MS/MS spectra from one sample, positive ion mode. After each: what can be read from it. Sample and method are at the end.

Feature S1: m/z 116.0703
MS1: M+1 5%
70.065 Th / 100 C4H8N+ pyrrolinium (proline/pyrrolidine immonium); 72.081 Th / 7 C4H10N+; 116.070 Th / 30 C5H10NO2+ (precursor)
Annotation: Proline, O=C(O)C1CCCN1; C5H9NO2, [M+H]+. No standard was run. RT 8.2 min. CE 50.
Chance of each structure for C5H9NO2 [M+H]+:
  0.96 Proline, O=C(O)C1CCCN1
  0.04 other

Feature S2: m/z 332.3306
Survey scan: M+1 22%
58.065 Th / 45 C3H8N+; 91.054 Th / 100 C7H7+; 240.268 Th / 26 C16H34N+; 332.331 Th / 88 C23H42N+ (precursor)
Annotation: Benzyl-dimethyl-tetradecylammonium, CCCCCCCCCCCCCC[N+](C)(C)Cc1ccccc1 or a close isomer (C23H42N, [M]+). RT 8.3 min. CE 50.
Chance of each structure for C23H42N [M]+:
  0.97 Benzyl-dimethyl-tetradecylammonium, CCCCCCCCCCCCCC[N+](C)(C)Cc1ccccc1
  0.03 other

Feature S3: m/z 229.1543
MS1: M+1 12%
70.065 Th / 32 C4H8N+; 77.040 Th / 13; 124.075 Th / 15 C7H10NO+; 142.086 Th / 37 C7H12NO2+; 229.155 Th / 100 C11H21N2O3+ (precursor)
Annotation: Ion formula C11H21N2O3+; adduct and structure open. RT 8.3 min. CE 50.

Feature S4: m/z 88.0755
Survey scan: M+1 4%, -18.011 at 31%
42.034 Th / 8 C2H4N+; 43.018 Th / 18 C2H3O+; 44.049 Th / 8 C2H6N+; 70.065 Th / 52 C4H8N+; 88.076 Th / 100 C4H10NO+ (precursor)
Annotation: C4H10NO+; most likely C4H9NO as [M+H]+. No structure assigned. RT 8.2 min. CE 50.
Chance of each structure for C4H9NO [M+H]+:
  0.11 3-aminobutan-2-one, CC(=O)C(C)N
  0.03 4-iminobutan-2-ol, CC(O)CC=N
  0.86 other

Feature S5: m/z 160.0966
42.966 Th / 22; 68.027 Th / 26; 72.081 Th / 100 C4H10N+; 94.880 Th / 25; 100.076 Th / 59 C5H10NO+; 160.097 Th / 65 C7H14NO3+ (precursor)
Annotation: Ion formula C7H14NO3+; adduct and structure open. RT 8.2 min. CE 50.

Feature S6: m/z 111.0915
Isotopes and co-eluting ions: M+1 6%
42.034 Th / 1 C2H4N+; 43.054 Th / 1 C3H7+; 55.086 Th / 1; 57.025 Th / 1; 70.065 Th / 19 C4H8N+; 111.092 Th / 100 C6H11N2+ (precursor)
Annotation: Ion formula C6H11N2+; adduct and structure open. RT 8.2 min. CE 50.

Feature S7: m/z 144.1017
58.065 Th / 21 C3H8N+; 59.073 Th / 14; 72.081 Th / 33 C4H10N+; 98.060 Th / 9 C5H8NO+; 144.102 Th / 100 C7H14NO2+ (precursor)
Annotation: Ion formula C7H14NO2+; adduct and structure open. RT 8.3 min. CE 50.
Chance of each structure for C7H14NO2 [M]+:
  0.08 trimethyl-(2-oxooxolan-3-yl)azanium, C[N+](C)(C)C1CCOC1=O
  0.04 trimethyl(prop-2-enoyloxymethyl)azanium, C=CC(=O)OC[N+](C)(C)C
  0.04 (2-ethenoxy-2-oxoethyl)-trimethylazanium, C=COC(=O)C[N+](C)(C)C
  0.84 other

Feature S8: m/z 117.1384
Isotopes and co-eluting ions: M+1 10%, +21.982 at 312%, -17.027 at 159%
41.011 Th / 18; 55.023 Th / 18; 58.065 Th / 49 C3H8N+; 71.069 Th / 44; 72.081 Th / 68 C4H10N+; 100.112 Th / 100 C6H14N+
Annotation: C6H17N2+; most likely C6H16N2 as [M+H]+. No structure assigned. RT 8.2 min. CE 50.

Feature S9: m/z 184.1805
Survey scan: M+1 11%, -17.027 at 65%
70.065 Th / 50 C4H8N+; 70.879 Th / 36; 72.081 Th / 100 C4H10N+; 74.931 Th / 44; 95.069 Th / 38; 96.081 Th / 43 C6H10N+; 98.096 Th / 43 C6H12N+; 113.108 Th / 82 C6H13N2+; 178.948 Th / 45
Annotation: Ion formula C10H22N3+; adduct and structure open. RT 8.3 min. CE 50.

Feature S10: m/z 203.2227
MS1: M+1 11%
58.065 Th / 20 C3H8N+; 72.081 Th / 6 C4H10N+; 84.081 Th / 45 C5H10N+; 112.112 Th / 100; 129.139 Th / 47 C7H17N2+ from *CCCCNCCCN; 203.224 Th / 5 C10H27N4+ (precursor)
Annotation: Level 2: Spermine | C10H26N4 | [M+H]+ | NCCCNCCCCNCCCN. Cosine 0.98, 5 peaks. RT 8.2 min. CE 50.

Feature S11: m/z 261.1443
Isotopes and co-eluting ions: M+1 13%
84.044 Th / 66 C4H6NO+; 86.096 Th / 100 C5H12N+; 130.050 Th / 11 C5H8NO3+; 132.102 Th / 22 C6H14NO2+
Annotation: C11H21N2O5+; most likely C11H20N2O5 as [M+H]+. No structure assigned. RT 8.2 min. CE 50.
Chance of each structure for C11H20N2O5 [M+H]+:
  0.19 gamma-Glutamylleucine, CC(C)CC(NC(=O)CCC(N)C(=O)O)C(=O)O
  0.11 gamma-Glu-Ile, CCC(C)C(NC(=O)CCC(N)C(=O)O)C(=O)O
  0.09 Glu-Leu, CC(C)CC(NC(=O)C(N)CCC(=O)O)C(=O)O
  0.61 other

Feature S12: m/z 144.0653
58.065 Th / 90 C3H8N+; 59.073 Th / 48; 67.886 Th / 18; 69.898 Th / 17; 72.081 Th / 100 C4H10N+; 98.060 Th / 21 C5H8NO+; 109.876 Th / 17; 144.066 Th / 62 C6H10NO3+ (precursor)
Annotation: Ion formula C6H10NO3+; adduct and structure open. RT 8.2 min. CE 50.

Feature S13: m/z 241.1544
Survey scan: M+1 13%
58.065 Th / 25 C3H8N+; 70.065 Th / 6 C4H8N+; 84.081 Th / 12 C5H10N+; 196.098 Th / 8; 207.207 Th / 4; 241.155 Th / 100 C12H21N2O3+ (precursor)
Annotation: Ion formula C12H21N2O3+; adduct and structure open. Class: Carboxylic acids and derivatives. RT 8.3 min. CE 50.
Chance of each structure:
  0.30 N,N-dimethyl-prolyl-proline, C[N+]1(C)CCCC1C(=O)N1CCCC1C(=O)O as [M]+
  0.03 CN(C)CCC=CC(=O)N1CCCC1C(=O)O as [M+H]+ (in silico)
  0.67 other

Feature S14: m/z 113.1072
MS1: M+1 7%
42.034 Th / 3 C2H4N+; 44.050 Th / 6 C2H6N+; 70.065 Th / 22 C4H8N+; 96.081 Th / 23 C6H10N+; 113.107 Th / 100 C6H13N2+ (precursor)
Annotation: Ion formula C6H13N2+; adduct and structure open. RT 8.3 min. CE 50.
Chance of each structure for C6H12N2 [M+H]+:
  0.03 2,4,5-trimethyl-2,3-dihydro-1H-imidazole, CC1=C(C)NC(C)N1
  0.03 5,6-dimethyl-1,2,3,6-tetrahydropyrazine, CC1=NCCNC1C
  0.03 1,2,3,6,7,8-hexahydro-1,4-diazocine, C1=NCCNCCC1
  0.03 1-[(2R)-pyrrolidin-2-yl]ethanimine, CC(=N)C1CCCN1
  0.88 other

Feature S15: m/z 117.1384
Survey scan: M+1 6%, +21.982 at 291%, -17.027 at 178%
58.065 Th / 66 C3H8N+; 71.069 Th / 31; 72.081 Th / 68 C4H10N+; 95.855 Th / 23; 100.112 Th / 100 C6H14N+
Annotation: C6H17N2+; most likely C6H16N2 as [M+H]+. No structure assigned. RT 8.3 min. CE 50.

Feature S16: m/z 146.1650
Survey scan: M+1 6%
58.065 Th / 7 C3H8N+; 72.081 Th / 100 C4H10N+ from *CCCCN; 75.092 Th / 5 C3H11N2+; 84.081 Th / 7; 112.112 Th / 18; 129.139 Th / 10 C7H17N2+; 146.165 Th / 12 C7H20N3+ (precursor)
Annotation: Putatively spermidine (C7H19N3, [M+H]+): NCCCCNCCCN. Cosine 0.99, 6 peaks. RT 8.3 min. CE 50.

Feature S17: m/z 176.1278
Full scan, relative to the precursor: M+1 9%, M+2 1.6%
59.049 Th / 9 C3H7O+; 60.081 Th / 55 C3H10N+; 61.029 Th / 17 C2H5O2+; 71.049 Th / 8 C4H7O+; 85.028 Th / 42 C4H5O2+; 89.023 Th / 57 C3H5O3+; 89.060 Th / 15 C4H9O2+; 116.106 Th / 5 C6H14NO+; 117.054 Th / 77 C5H9O3+; 176.128 Th / 100 C8H18NO3+ (precursor)
Annotation: Ion formula C8H18NO3+; adduct and structure open. RT 8.2 min. CE 50.
Chance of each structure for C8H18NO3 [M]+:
  0.14 (3-carboxy-3-methoxypropyl)-trimethylazanium, COC(CC[N+](C)(C)C)C(=O)O
  0.06 COC(=O)C(O)CC[N+](C)(C)C (in silico)
  0.80 other

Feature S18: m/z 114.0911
44.049 Th / 100 C2H6N+; 55.054 Th / 7 C4H7+; 58.065 Th / 5 C3H8N+; 64.032 Th / 5; 72.081 Th / 19 C4H10N+; 86.060 Th / 8 C4H8NO+; 86.071 Th / 11; 114.091 Th / 21 C6H12NO+ (precursor)
Annotation: Ion formula C6H12NO+; adduct and structure open. RT 8.2 min. CE 50.

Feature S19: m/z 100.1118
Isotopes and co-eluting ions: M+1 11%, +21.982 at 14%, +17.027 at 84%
55.054 Th / 24 C4H7+; 83.086 Th / 13 C6H11+; 100.112 Th / 100 C6H14N+ (precursor)
Annotation: Ion formula C6H14N+; adduct and structure open. RT 8.3 min. CE 50.

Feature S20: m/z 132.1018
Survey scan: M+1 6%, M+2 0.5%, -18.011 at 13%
44.050 Th / 7 C2H6N+; 48.955 Th / 2; 69.070 Th / 6 C5H9+; 86.060 Th / 2; 86.096 Th / 100 C5H12N+; 115.094 Th / 2; 132.102 Th / 5 C6H14NO2+ (precursor)
Annotation: Ion formula C6H14NO2+; adduct and structure open. RT 8.2 min. CE 50.

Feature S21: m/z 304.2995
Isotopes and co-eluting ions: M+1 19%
58.065 Th / 30 C3H8N+; 91.054 Th / 100 C7H7+; 183.153 Th / 3; 212.237 Th / 17 C14H30N+; 266.997 Th / 3; 304.300 Th / 60 C21H38N+ (precursor)
Annotation: Ion formula C21H38N+; adduct and structure open. RT 8.3 min. CE 50.

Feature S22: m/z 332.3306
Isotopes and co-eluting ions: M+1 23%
58.065 Th / 36 C3H8N+; 91.054 Th / 100 C7H7+; 240.269 Th / 24 C16H34N+; 332.331 Th / 81 C23H42N+ (precursor)
Annotation: Ion formula C23H42N+; adduct and structure open. RT 8.2 min. CE 50.

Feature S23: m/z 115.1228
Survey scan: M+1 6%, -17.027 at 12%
44.050 Th / 9 C2H6N+; 55.054 Th / 27 C4H7+; 70.065 Th / 17 C4H8N+; 72.081 Th / 100 C4H10N+; 98.136 Th / 8; 115.123 Th / 12 C6H15N2+ (precursor)
Annotation: C6H15N2+; most likely C6H14N2 as [M+H]+. No structure assigned. RT 8.3 min. CE 50.
Chance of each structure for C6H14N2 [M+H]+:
  0.05 2,4,5-trimethylimidazolidine, CC1NC(C)C(C)N1
  0.04 2-methyl-1,3-diazepane, CC1NCCCCN1
  0.04 N'-ethenylbutane-1,4-diamine, C=CNCCCCN
  0.03 2-(aziridin-1-yl)-2-methylpropan-1-amine, CC(C)(CN)N1CC1
  0.84 other

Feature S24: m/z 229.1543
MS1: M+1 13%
70.065 Th / 37 C4H8N+; 126.953 Th / 14; 142.087 Th / 39 C7H12NO2+; 196.184 Th / 14; 222.882 Th / 15; 229.154 Th / 100 C11H21N2O3+ (precursor)
Annotation: Ion formula C11H21N2O3+; adduct and structure open. Class: Carboxylic acids and derivatives. RT 8.2 min. CE 50.

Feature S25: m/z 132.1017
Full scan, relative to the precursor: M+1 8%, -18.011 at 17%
44.049 Th / 11 C2H6N+; 69.070 Th / 9 C5H9+; 86.060 Th / 4; 86.096 Th / 100 C5H12N+; 90.055 Th / 2; 132.102 Th / 10 C6H14NO2+ (precursor)
Annotation: Ion formula C6H14NO2+; adduct and structure open. RT 8.3 min. CE 50.

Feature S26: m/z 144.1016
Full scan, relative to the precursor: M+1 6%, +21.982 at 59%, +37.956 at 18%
58.065 Th / 34 C3H8N+; 59.073 Th / 15; 65.972 Th / 4; 70.065 Th / 4 C4H8N+; 72.081 Th / 27 C4H10N+; 96.044 Th / 5 C5H6NO+; 98.060 Th / 9 C5H8NO+; 144.102 Th / 100 C7H14NO2+ (precursor)
Annotation: Ion formula C7H14NO2+; adduct and structure open. RT 8.2 min. CE 50.

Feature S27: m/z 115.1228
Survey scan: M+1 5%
44.049 Th / 6 C2H6N+; 55.054 Th / 28 C4H7+; 70.065 Th / 9 C4H8N+; 72.081 Th / 100 C4H10N+; 72.877 Th / 3; 87.092 Th / 6 C4H11N2+; 98.096 Th / 4 C6H12N+; 115.123 Th / 9 C6H15N2+ (precursor)
Annotation: C6H15N2+; most likely C6H14N2 as [M+H]+. No structure assigned. RT 8.2 min. CE 50.
Chance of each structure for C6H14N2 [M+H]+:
  0.05 2,4,5-trimethylimidazolidine, CC1NC(C)C(C)N1
  0.04 2-methyl-1,3-diazepane, CC1NCCCCN1
  0.04 N'-ethenylbutane-1,4-diamine, C=CNCCCCN
  0.03 2-(aziridin-1-yl)-2-methylpropan-1-amine, CC(C)(CN)N1CC1
  0.84 other

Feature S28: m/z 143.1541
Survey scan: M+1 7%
40.993 Th / 26; 72.081 Th / 71 C4H10N+; 100.112 Th / 100 C6H14N+; 119.106 Th / 29
Annotation: Ion formula C8H19N2+; adduct and structure open. RT 8.3 min. CE 50.

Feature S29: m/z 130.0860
41.039 Th / 8 C3H5+; 57.070 Th / 75 C4H9+; 70.957 Th / 7; 74.096 Th / 52 C4H12N+; 84.081 Th / 100 C5H10N+; 130.087 Th / 29 C6H12NO2+ (precursor)
Annotation: C6H12NO2+; most likely C6H11NO2 as [M+H]+. No structure assigned. RT 8.2 min. CE 50.
Chance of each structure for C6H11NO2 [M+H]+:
  0.21 Pipecolic acid, O=C(O)C1CCCCN1
  0.03 2-imino-4-methylpentanoic acid, CC(C)CC(=N)C(=O)O
  0.76 other

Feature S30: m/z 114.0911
43.029 Th / 6; 44.049 Th / 100 C2H6N+; 58.065 Th / 7 C3H8N+; 72.081 Th / 27 C4H10N+; 86.060 Th / 10 C4H8NO+; 86.072 Th / 8; 114.091 Th / 29 C6H12NO+ (precursor)
Annotation: Ion formula C6H12NO+; adduct and structure open. RT 8.3 min. CE 50.

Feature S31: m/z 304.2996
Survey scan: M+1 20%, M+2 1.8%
58.065 Th / 42 C3H8N+; 61.945 Th / 3; 71.929 Th / 3; 85.109 Th / 3; 91.054 Th / 100 C7H7+; 212.236 Th / 23; 304.300 Th / 72 C21H38N+ (precursor)
Annotation: Benzododecinium, CCCCCCCCCCCC[N+](C)(C)Cc1ccccc1 or a close isomer (C21H38N, [M]+). RT 8.2 min. CE 50.
Chance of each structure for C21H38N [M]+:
  0.97 Benzododecinium, CCCCCCCCCCCC[N+](C)(C)Cc1ccccc1
  0.03 other

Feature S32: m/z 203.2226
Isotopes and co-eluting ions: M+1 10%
58.065 Th / 16 C3H8N+; 70.065 Th / 2 C4H8N+; 72.081 Th / 8 C4H10N+; 84.081 Th / 39 C5H10N+; 112.112 Th / 100; 129.139 Th / 64 C7H17N2+ from *CCCCNCCCN; 203.222 Th / 4 C10H27N4+ (precursor)
Annotation: Putatively Spermine (C10H26N4, [M+H]+): NCCCNCCCCNCCCN. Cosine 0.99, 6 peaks. RT 8.2 min. CE 50.

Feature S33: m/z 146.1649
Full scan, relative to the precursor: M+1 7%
58.065 Th / 9 C3H8N+; 72.081 Th / 100 C4H10N+ from *CCCCN; 75.092 Th / 5 C3H11N2+; 84.081 Th / 8; 112.112 Th / 23; 129.139 Th / 11 C7H17N2+; 146.165 Th / 13 C7H20N3+ (precursor)
Annotation: [M+H]+ of spermidine (C7H19N3); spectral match. NCCCCNCCCN. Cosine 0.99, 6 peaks. RT 8.2 min. CE 50.

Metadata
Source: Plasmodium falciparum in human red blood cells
MS platform: Thermo Orbitrap Exploris 240
Material: red blood cells
Treatment: vehicle (DMSO)
Strain: PfD7-GFP
Time: 8 h
Health: infected
Run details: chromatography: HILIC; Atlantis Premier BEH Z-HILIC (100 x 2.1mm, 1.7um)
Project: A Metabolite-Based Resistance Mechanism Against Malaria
